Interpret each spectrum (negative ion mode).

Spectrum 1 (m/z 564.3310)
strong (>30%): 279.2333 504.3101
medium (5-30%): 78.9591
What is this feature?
lysophosphatidylcholine; LPC 18:2; C26H50NO7P; [M+HCOO]-. Double-bond position and branching are not determined.
Fragment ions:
m/z 504.3101 C25H47NO7P- (C2H4O2 lost)
m/z 279.2333 C18H31O2-
m/z 78.9591 O3P-

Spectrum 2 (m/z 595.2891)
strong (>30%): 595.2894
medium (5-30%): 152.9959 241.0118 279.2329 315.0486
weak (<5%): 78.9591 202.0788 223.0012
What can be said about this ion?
lysophosphatidylinositol; LPI 18:2; C27H49O12P; [M-H]-.
Fragment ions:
m/z 595.2894 precursor
m/z 315.0486 C9H16O10P-
m/z 279.2329 C18H31O2-
m/z 241.0118 C6H10O8P-
m/z 223.0012 C6H8O7P-
m/z 152.9959 C3H6O5P-
m/z 78.9591 O3P-

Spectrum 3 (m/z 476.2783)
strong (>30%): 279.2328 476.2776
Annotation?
lysophosphatidylethanolamine; LPE 18:2; C23H44NO7P; [M-H]-.
Fragment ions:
m/z 476.2776 precursor
m/z 279.2328 C18H31O2- (C5H12NO5P lost)

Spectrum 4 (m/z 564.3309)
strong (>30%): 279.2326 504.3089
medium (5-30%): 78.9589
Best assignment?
lysophosphatidylcholine; LPC 18:2; C26H50NO7P; [M+HCOO]-.
Fragment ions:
m/z 504.3089 C25H47NO7P- (C2H4O2 lost)
m/z 279.2326 C18H31O2-
m/z 78.9589 O3P-

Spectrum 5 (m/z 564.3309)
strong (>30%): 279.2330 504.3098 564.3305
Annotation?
[M+HCOO]- of LPC 18:2, C26H50NO7P (rule-based lipid annotation).
Fragment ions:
m/z 564.3305 precursor
m/z 504.3098 C25H47NO7P- (C2H4O2 lost)
m/z 279.2330 C18H31O2-

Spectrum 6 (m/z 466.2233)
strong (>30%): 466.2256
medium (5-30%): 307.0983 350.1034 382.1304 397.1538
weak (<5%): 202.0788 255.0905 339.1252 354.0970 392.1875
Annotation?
Tentative composition C27H32NO6-.
Fragment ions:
m/z 466.2256 precursor
m/z 397.1538 C22H23NO6-•
m/z 392.1875 C24H26NO4- (C3H6O2 lost)
m/z 382.1304 C21H20NO6- (C6H12 lost)
m/z 350.1034 C20H16NO5- (C7H16O lost)
m/z 307.0983 C19H15O4- (C8H17NO2 lost)
m/z 255.0905 C15H13NO3-•

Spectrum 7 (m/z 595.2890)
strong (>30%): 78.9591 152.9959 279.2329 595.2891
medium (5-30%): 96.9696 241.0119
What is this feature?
lysophosphatidylinositol; LPI 18:2; C27H49O12P; [M-H]-.
Fragment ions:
m/z 595.2891 precursor
m/z 279.2329 C18H31O2-
m/z 241.0119 C6H10O8P-
m/z 152.9959 C3H6O5P-
m/z 96.9696 H2O4P-
m/z 78.9591 O3P-

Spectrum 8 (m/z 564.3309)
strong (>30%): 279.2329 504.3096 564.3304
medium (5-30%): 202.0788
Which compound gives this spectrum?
Level 3: LPC 18:2 | C26H50NO7P | [M+HCOO]-.
Fragment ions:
m/z 564.3304 precursor
m/z 504.3096 C25H47NO7P- (C2H4O2 lost)
m/z 279.2329 C18H31O2-

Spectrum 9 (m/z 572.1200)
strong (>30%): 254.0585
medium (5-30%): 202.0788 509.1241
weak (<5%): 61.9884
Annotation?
No annotation.

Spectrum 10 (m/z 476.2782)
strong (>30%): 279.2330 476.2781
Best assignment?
[M-H]- of LPE 18:2, C23H44NO7P (rule-based lipid annotation).
Fragment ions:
m/z 476.2781 precursor
m/z 279.2330 C18H31O2- (C5H12NO5P lost)

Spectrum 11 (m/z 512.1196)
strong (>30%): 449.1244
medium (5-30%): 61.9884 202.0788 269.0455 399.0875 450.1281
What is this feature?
The ion is best explained as C25H22NO11-.
Fragment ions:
m/z 399.0875 C24H15O6- (CH7NO5 lost)
m/z 269.0455 C15H9O5-

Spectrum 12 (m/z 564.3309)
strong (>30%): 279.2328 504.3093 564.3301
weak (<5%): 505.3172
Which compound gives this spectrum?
[M+HCOO]- of LPC 18:2, C26H50NO7P (rule-based lipid annotation).
Fragment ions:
m/z 564.3301 precursor
m/z 504.3093 C25H47NO7P- (C2H4O2 lost)
m/z 279.2328 C18H31O2-
